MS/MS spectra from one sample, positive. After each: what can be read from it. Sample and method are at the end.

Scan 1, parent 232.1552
74.931:22 76.927:5 79.055:7 [C6H7+] 85.029:100 [C4H5O2+] 86.025:6 103.042:8 118.087:9 [C5H12NO2+] 128.037:8 151.941:5 155.044:5
170.920:7 170.957:8 172.951:11 172.993:6
Best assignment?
The ion is C11H22NO4+. Estimated probability 0.99. Elutes at 0.7 min.

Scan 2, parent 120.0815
77.037:18 91.053:24 103.055:57 [C8H7+ (loss of NH3)] 104.059:9 120.082:100 [C8H10N+ (precursor)]
Best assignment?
The ion is C8H10N+. Estimated probability 1.00. Elutes at 1.3 min.

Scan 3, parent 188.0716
86.097:11 91.055:35 [C7H7+ (loss of C4H3NO2)] 92.057:12 95.009:9 98.960:10 104.044:9 115.054:37 [C9H7+ (loss of C2H3NO2)] 117.054:9 117.071:13 118.066:100 [C8H8N+ (loss of C3H2O2)]
118.942:11 128.069:9 143.075:49 146.060:34 [C9H8NO+ (loss of C2H2O)]
Identity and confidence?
The ion is C11H10NO2+. Estimated probability 1.00. Elutes at 1.1 min.

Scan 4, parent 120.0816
91.058:11 93.071:13 103.054:100 [C8H7+ (loss of NH3)] 105.041:8 106.024:5 120.080:62 [C8H10N+ (precursor)]
What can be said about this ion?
The ion is C8H10N+. Estimated probability 1.00. Elutes at 1.3 min.

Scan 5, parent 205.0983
84.961:12 85.027:10 91.053:12 [C7H7+] 115.057:13 117.058:19 118.065:100 [C8H8N+ (*c1c[nH]c2ccccc12)] 130.063:19 132.080:27 [C9H10N+ (*Cc1c[nH]c2ccccc12)] 142.064:18 143.072:35 [C10H9N+•]
144.081:32 [C10H10N+ (loss of CH3NO2)] 146.060:63 [C9H8NO+ (loss of C2H5NO)] 170.060:26 [C11H8NO+ (loss of H2O + NH3)] 188.072:60
Which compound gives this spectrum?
C11H12N2O2, seen as [M+H]+. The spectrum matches Tryptophan, c1cccc2[nH]cc(CC(N)C(=O)O)c12 (MSI level 2). Elutes at 1.1 min.

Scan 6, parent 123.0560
78.033:13 [C5H4N+ (loss of CH3NO)] 80.050:90 [C5H6N+ (loss of HNCO)] 81.054:2 96.044:9 [C5H6NO+ (loss of HCN)] 106.027:4 123.056:100 [C6H7N2O+ (precursor)]
Annotation?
Nicotinamide, NC(=O)c1cccnc1; C6H6N2O, [M+H]+. No standard was run. Likely class: Pyridines and derivatives. Estimated probability 0.90. Elutes at 1.1 min.
Possible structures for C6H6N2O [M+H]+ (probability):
- Nicotinamide, NC(=O)c1cccnc1, p=0.90
- something else, p=0.10

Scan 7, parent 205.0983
91.054:12 [C7H7+] 115.054:17 [C9H7+ (loss of C2H6N2O2)] 117.059:14 118.065:100 [C8H8N+ (*c1c[nH]c2ccccc12)] 119.066:9 130.066:21 [C9H8N+ indolylmethyl (quinolinium)] 132.081:25 [C9H10N+ (*Cc1c[nH]c2ccccc12)] 142.064:15 [C10H8N+ (loss of CH5NO2)] 143.073:38 [C10H9N+•] 144.081:32 [C10H10N+ (loss of CH3NO2)]
146.060:67 [C9H8NO+ (loss of C2H5NO)] 159.092:12 [C10H11N2+ tryptophan immonium] 170.060:14 [C11H8NO+ (loss of H2O + NH3)] 188.071:35 [C11H10NO2+ (loss of NH3)]
Which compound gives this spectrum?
Tryptophan, C11H12N2O2, [M+H]+, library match (level 2). SMILES NC(Cc1c[nH]c2ccccc12)C(=O)O. Elutes at 1.3 min.

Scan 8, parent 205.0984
91.054:11 [C7H7+] 115.054:14 [C9H7+ (loss of C2H6N2O2)] 116.058:4 117.059:15 118.065:100 [C8H8N+ (*c1c[nH]c2ccccc12)] 130.065:17 [C9H8N+ indolylmethyl (quinolinium)] 132.081:21 [C9H10N+ (*Cc1c[nH]c2ccccc12)] 142.064:18 [C10H8N+ (loss of CH5NO2)] 143.073:39 [C10H9N+•] 144.080:29 [C10H10N+ (loss of CH3NO2)]
146.060:54 [C9H8NO+ (loss of C2H5NO)] 159.090:8 170.060:12 [C11H8NO+ (loss of H2O + NH3)] 188.070:33 [C11H10NO2+ (loss of NH3)]
Best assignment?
[M+H]+ of Tryptophan (C11H12N2O2); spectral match. NC(Cc1c[nH]c2ccccc12)C(=O)O. Elutes at 1.3 min.

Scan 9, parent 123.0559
78.034:14 [C5H4N+ (loss of CH3NO)] 80.050:98 [C5H6N+ (loss of HNCO)] 81.052:3 96.045:8 [C5H6NO+ (loss of HCN)] 105.044:2 106.030:4 123.056:100 [C6H7N2O+ (precursor)]
Which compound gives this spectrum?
Nicotinamide, NC(=O)c1cccnc1; C6H6N2O, [M+H]+. No standard was run. Estimated probability 0.90. Elutes at 1.1 min.
Possible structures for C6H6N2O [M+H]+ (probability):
- Nicotinamide, NC(=O)c1cccnc1, p=0.90
- something else, p=0.10

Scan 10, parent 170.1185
79.054:87 [C6H7+ (loss of C3H9NO2)] 81.069:30 [C6H9+ (loss of C3H7NO2)] 83.086:100 [C6H11+ (loss of C3H5NO2)] 86.060:29 [C4H8NO+ (loss of C5H8O)] 93.070:15 [C7H9+ (loss of C2H7NO2)] 97.102:19 [C7H13+ (loss of C2H3NO2)] 100.113:25 [C6H14N+ (loss of C3H2O2)] 107.086:44 [C8H11+ (loss of CH5NO2)] 124.113:29 [C8H14N+ (loss of CH2O2)] 125.097:27 [C8H13O+ (loss of CH3NO)]
135.080:18 [C9H11O+ (loss of H2O + NH3)] 142.123:17 [C8H16NO+ (loss of CO)] 152.110:14 170.118:30 [C9H16NO2+ (precursor)]
What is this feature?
The ion is C9H16NO2+. Estimated probability 1.00. Elutes at 2.5 min.
Possible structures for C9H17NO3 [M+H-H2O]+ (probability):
- 9-amino-9-oxononanoic acid, NC(=O)CCCCCCCC(=O)O, p=0.10
- something else, p=0.90

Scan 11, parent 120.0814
77.038:5 [C6H5+ (loss of C2H5N)] 91.054:22 [C7H7+ (loss of CH3N)] 93.070:11 [C7H9+ (loss of HCN)] 95.050:4 102.046:2 103.054:100 [C8H7+ (loss of NH3)] 104.059:5 105.044:24 118.065:3 120.081:78 [C8H10N+ (precursor)]
Which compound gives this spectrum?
The ion is C8H10N+. Estimated probability 1.00. Elutes at 0.8 min.

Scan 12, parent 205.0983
84.961:11 91.054:20 [C7H7+] 115.054:22 [C9H7+ (loss of C2H6N2O2)] 117.057:11 [C8H7N+•] 118.066:100 [C8H8N+ (*c1c[nH]c2ccccc12)] 119.068:14 130.065:19 [C9H8N+ indolylmethyl (quinolinium)] 132.081:18 [C9H10N+ (*Cc1c[nH]c2ccccc12)] 142.066:20 [C10H8N+ (loss of CH5NO2)] 143.073:36 [C10H9N+•]
144.081:35 [C10H10N+ (loss of CH3NO2)] 146.060:50 [C9H8NO+ (loss of C2H5NO)] 170.059:14 188.072:52
Annotation?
[M+H]+, C11H12N2O2, NC(Cc1c[nH]c2ccccc12)C(=O)O, Tryptophan [level 2]. Elutes at 1.9 min.

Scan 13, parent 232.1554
74.930:25 84.041:6 84.081:4 85.028:100 [C4H5O2+] 86.032:4 134.971:4 152.946:4 153.047:4 155.048:4 171.080:5
180.912:4 188.963:4 215.023:4 232.152:11 [C11H22NO4+ (precursor)]
Identity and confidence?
The ion is C11H22NO4+. Estimated probability 1.00. Elutes at 0.8 min.

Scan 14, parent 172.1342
77.037:11 79.054:14 [C6H7+ (loss of C3H11NO2)] 81.069:64 [C6H9+ (loss of C3H9NO2)] 83.087:28 85.066:11 91.055:20 [C7H7+ (loss of C2H11NO2)] 95.086:51 [C7H11+ (loss of C2H7NO2)] 100.076:16 105.044:22 108.084:15
109.101:100 [C8H13+ (loss of CH5NO2)] 119.085:18 [C9H11+ (loss of 2 H2O + NH3)] 155.107:47 [C9H15O2+ (loss of NH3)] 172.134:37 [C9H18NO2+ (precursor)]
Best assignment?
The ion is C9H18NO2+. Estimated probability 1.00. Elutes at 2.6 min.

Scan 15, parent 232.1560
74.930:11 79.022:6 85.029:100 [C4H5O2+] 86.031:4 102.999:4 107.086:4 122.052:4 143.067:5 152.929:4 153.062:6
154.045:5 162.954:5 199.905:4 232.154:17 [C11H22NO4+ (precursor)]
What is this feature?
The ion is C11H22NO4+. Estimated probability 0.97. Elutes at 0.7 min.

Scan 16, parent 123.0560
78.033:9 80.050:62 [C5H6N+ (loss of HNCO)] 81.051:2 96.044:17 [C5H6NO+ (loss of HCN)] 106.028:3 [C6H4NO+ (loss of NH3)] 111.032:2 114.068:1 123.055:100 [C6H7N2O+ (precursor)]
Annotation?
Nicotinamide, NC(=O)c1cccnc1; C6H6N2O, [M+H]+. No standard was run. Likely class: Pyridines and derivatives. Estimated probability 0.91. Elutes at 1.7 min.
Possible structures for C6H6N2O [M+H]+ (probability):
- Nicotinamide, NC(=O)c1cccnc1, p=0.91
- something else, p=0.09

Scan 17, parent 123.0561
78.033:13 [C5H4N+ (loss of CH3NO)] 80.050:92 [C5H6N+ (loss of HNCO)] 81.055:4 96.043:12 [C5H6NO+ (loss of HCN)] 105.045:3 106.029:2 123.056:100 [C6H7N2O+ (precursor)]
Best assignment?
Nicotinamide, NC(=O)c1cccnc1; C6H6N2O, [M+H]+. No standard was run. Estimated probability 0.91. Elutes at 2.2 min.
Possible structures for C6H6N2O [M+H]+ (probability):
- Nicotinamide, NC(=O)c1cccnc1, p=0.91
- something else, p=0.09

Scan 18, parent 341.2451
79.054:7 [C6H7+] 81.070:9 [C6H9+] 83.085:8 [C6H11+] 91.054:12 [C7H7+] 93.070:8 [C7H9+] 95.085:6 109.102:17 [C8H13+] 119.085:7 [C9H11+] 136.112:7 [C9H14N+] 137.097:7 [C9H13O+]
154.123:100 [C9H16NO+] 155.126:7 168.137:8 [C10H18NO+] 171.149:32 [C9H19N2O+]
Annotation?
C18H33N2O4+; most likely C18H32N2O4 as [M+H]+. No structure assigned. Estimated probability 0.87. Elutes at 2.6 min.

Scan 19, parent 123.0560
78.034:13 [C5H4N+ (loss of CH3NO)] 80.050:92 [C5H6N+ (loss of HNCO)] 81.052:4 96.044:16 [C5H6NO+ (loss of HCN)] 106.027:4 123.055:100 [C6H7N2O+ (precursor)]
What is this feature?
Nicotinamide, NC(=O)c1cccnc1; C6H6N2O, [M+H]+. No standard was run. Estimated probability 0.91. Elutes at 2.2 min.
Possible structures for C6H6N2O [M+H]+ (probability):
- Nicotinamide, NC(=O)c1cccnc1, p=0.91
- something else, p=0.09

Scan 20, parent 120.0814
77.038:5 [C6H5+ (loss of C2H5N)] 91.054:17 [C7H7+ (loss of CH3N)] 93.070:12 [C7H9+ (loss of HCN)] 95.048:6 103.054:100 [C8H7+ (loss of NH3)] 104.057:5 105.045:29 120.081:72 [C8H10N+ (precursor)]
Annotation?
The ion is C8H10N+. Estimated probability 1.00. Elutes at 0.8 min.

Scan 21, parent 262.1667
85.029:100 [C4H5O2+] 86.096:44 [C5H12N+] 91.054:21 [C7H7+] 95.046:8 120.081:14 [C8H10N+] 123.044:19 [C7H7O2+] 136.075:20 [C8H10NO+] 156.140:9 158.958:8 160.097:10 [C7H14NO3+]
166.052:10 172.956:11 218.971:9 262.165:28 [C12H24NO5+ (precursor)]
Annotation?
Level 3: CAR 5:0;O | C12H23NO5 | [M+H]+. Elutes at 0.7 min.

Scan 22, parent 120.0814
77.038:5 [C6H5+ (loss of C2H5N)] 91.054:17 [C7H7+ (loss of CH3N)] 93.070:8 [C7H9+ (loss of HCN)] 95.049:5 103.055:100 [C8H7+ (loss of NH3)] 104.059:4 105.045:22 118.065:2 120.081:60 [C8H10N+ (precursor)]
Identity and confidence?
The ion is C8H10N+. Estimated probability 1.00. Elutes at 0.7 min.

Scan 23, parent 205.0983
84.959:8 91.054:15 [C7H7+] 115.054:21 [C9H7+ (loss of C2H6N2O2)] 117.060:9 118.065:100 [C8H8N+ (*c1c[nH]c2ccccc12)] 119.066:8 130.064:13 [C9H8N+ indolylmethyl (quinolinium)] 132.080:16 [C9H10N+ (*Cc1c[nH]c2ccccc12)] 142.063:22 143.074:39 [C10H9N+•]
144.081:26 [C10H10N+ (loss of CH3NO2)] 146.060:55 [C9H8NO+ (loss of C2H5NO)] 170.060:8 [C11H8NO+ (loss of H2O + NH3)] 188.071:33 [C11H10NO2+ (loss of NH3)]
Identity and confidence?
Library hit: Tryptophan; C11H12N2O2; [M+H]+; NC(Cc1c[nH]c2ccccc12)C(=O)O. Elutes at 1.1 min.

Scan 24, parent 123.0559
78.033:14 [C5H4N+ (loss of CH3NO)] 80.050:92 [C5H6N+ (loss of HNCO)] 81.053:2 96.045:18 [C5H6NO+ (loss of HCN)] 105.041:3 123.055:100 [C6H7N2O+ (precursor)]
Which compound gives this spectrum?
Nicotinamide, NC(=O)c1cccnc1; C6H6N2O, [M+H]+. No standard was run. Estimated probability 0.91. Elutes at 2.2 min.
Possible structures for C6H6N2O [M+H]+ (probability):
- Nicotinamide, NC(=O)c1cccnc1, p=0.91
- something else, p=0.09

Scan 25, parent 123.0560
78.034:18 [C5H4N+ (loss of CH3NO)] 79.041:2 80.049:88 [C5H6N+ (loss of HNCO)] 81.053:6 96.044:17 [C5H6NO+ (loss of HCN)] 105.044:2 106.030:2 123.056:100 [C6H7N2O+ (precursor)]
Identity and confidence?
Nicotinamide, NC(=O)c1cccnc1; C6H6N2O, [M+H]+. No standard was run. Likely class: Pyridines and derivatives. Estimated probability 0.91. Elutes at 1.1 min.
Possible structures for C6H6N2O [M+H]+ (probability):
- Nicotinamide, NC(=O)c1cccnc1, p=0.91
- something else, p=0.09

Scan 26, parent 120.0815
79.023:3 86.006:7 91.054:11 [C7H7+ (loss of CH3N)] 93.068:19 95.046:9 103.054:100 [C8H7+ (loss of NH3)] 105.047:21 118.066:3 120.081:71 [C8H10N+ (precursor)]
Identity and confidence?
The ion is C8H10N+. Estimated probability 1.00. Elutes at 1.2 min.

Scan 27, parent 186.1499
79.054:27 [C6H7+] 81.070:100 [C6H9+] 82.077:7 83.087:11 85.064:8 [C5H9O+] 91.054:8 [C7H7+ (loss of C3H13NO2)] 95.050:5 95.087:7 97.101:6 [C7H13+ (loss of C3H7NO2)] 105.072:7
109.103:10 123.118:12 [C9H15+ (loss of CH5NO2)] 169.123:12 [C10H17O2+ (loss of NH3)] 186.151:11 [C10H20NO2+ (precursor)]
Annotation?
The ion is C10H20NO2+. Estimated probability 1.00. Elutes at 2.6 min.

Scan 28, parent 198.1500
79.054:99 [C6H7+] 81.071:65 [C6H9+] 83.087:57 86.060:29 [C4H8NO+] 91.054:68 [C7H7+] 93.071:97 [C7H9+] 95.086:53 [C7H11+] 97.065:79 [C6H9O+] 128.144:39 [C8H18N+ (loss of C3H2O2)] 135.116:69 [C10H15+ (loss of CH5NO2)]
152.145:49 170.155:39 [C10H20NO+ (loss of CO)] 180.139:33 198.150:100 [C11H20NO2+ (precursor)]
Identity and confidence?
The ion is C11H20NO2+. Estimated probability 1.00. Elutes at 2.6 min.

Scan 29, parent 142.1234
79.055:23 [C6H7+ (loss of C2H9NO)] 81.069:36 [C6H9+ (loss of C2H7NO)] 83.085:100 [C6H11+ (loss of C2H5NO)] 86.061:16 [C4H8NO+ (loss of C4H8)] 91.054:24 95.085:21 [C7H11+ (loss of CH5NO)] 97.103:75 98.097:11 [C6H12N+ (loss of C2H4O)] 100.073:15 100.111:26
124.112:25 [C8H14N+ (loss of H2O)] 125.096:76 [C8H13O+ (loss of NH3)] 126.101:9 142.122:99 [C8H16NO+ (precursor)]
What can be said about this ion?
The ion is C8H16NO+. Estimated probability 1.00. Elutes at 2.5 min.

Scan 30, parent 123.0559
78.034:16 [C5H4N+ (loss of CH3NO)] 80.050:74 [C5H6N+ (loss of HNCO)] 81.053:2 96.043:11 [C5H6NO+ (loss of HCN)] 105.044:2 106.026:2 123.055:100 [C6H7N2O+ (precursor)]
Annotation?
Nicotinamide, NC(=O)c1cccnc1; C6H6N2O, [M+H]+. No standard was run. Estimated probability 0.91. Elutes at 2.2 min.
Possible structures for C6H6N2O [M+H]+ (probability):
- Nicotinamide, NC(=O)c1cccnc1, p=0.91
- something else, p=0.09

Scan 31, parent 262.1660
79.018:13 [C5H3O+] 80.050:10 [C5H6N+] 84.042:35 85.030:100 86.098:9 92.055:10 93.047:9 103.055:15 [C8H7+] 119.037:15 [C7H5NO+•] 120.080:17 [C8H10N+]
136.073:12 137.076:22 144.101:10 [C7H14NO2+] 228.121:11
Identity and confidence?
[M+H]+ of CAR 5:0;O, C12H23NO5 (rule-based lipid annotation). Only the carbons, unsaturation and extra oxygens of the chain are known. Elutes at 0.8 min.

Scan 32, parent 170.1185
79.054:75 [C6H7+ (loss of C3H9NO2)] 81.070:66 [C6H9+ (loss of C3H7NO2)] 83.086:100 [C6H11+ (loss of C3H5NO2)] 86.060:17 [C4H8NO+ (loss of C5H8O)] 91.055:28 [C7H7+ (loss of C2H9NO2)] 93.069:28 [C7H9+ (loss of C2H7NO2)] 95.084:13 97.102:15 [C7H13+ (loss of C2H3NO2)] 100.111:24 [C6H14N+ (loss of C3H2O2)] 105.045:13
107.086:18 [C8H11+ (loss of CH5NO2)] 109.100:26 125.097:38 [C8H13O+ (loss of CH3NO)] 142.123:31 [C8H16NO+ (loss of CO)]
Which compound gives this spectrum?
The ion is C9H16NO2+. Estimated probability 1.00. Elutes at 2.5 min.
Possible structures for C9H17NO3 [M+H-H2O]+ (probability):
- 9-amino-9-oxononanoic acid, NC(=O)CCCCCCCC(=O)O, p=0.10
- something else, p=0.90

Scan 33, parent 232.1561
74.929:3 79.020:7 85.028:100 [C4H5O2+] 86.030:8 87.035:11 111.055:4 127.024:5 137.031:3 137.924:4 153.042:3
153.061:9 173.077:7 218.023:5 232.153:25 [C11H22NO4+ (precursor)]
What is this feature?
The ion is C11H22NO4+. Estimated probability 0.94. Elutes at 0.8 min.

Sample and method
Instrument: maXis
Study design: Mice were infected with Leishmania major in the footpad, and infected and uninfected footpad tissue was collected to profile host metabolite changes in cutaneous leishmaniasis. Tissue was extracted with aqueous and organic solvents and analysed by untargeted LC-MS/MS.
Run details: run type: pooled QC; method: aqueous extract
Data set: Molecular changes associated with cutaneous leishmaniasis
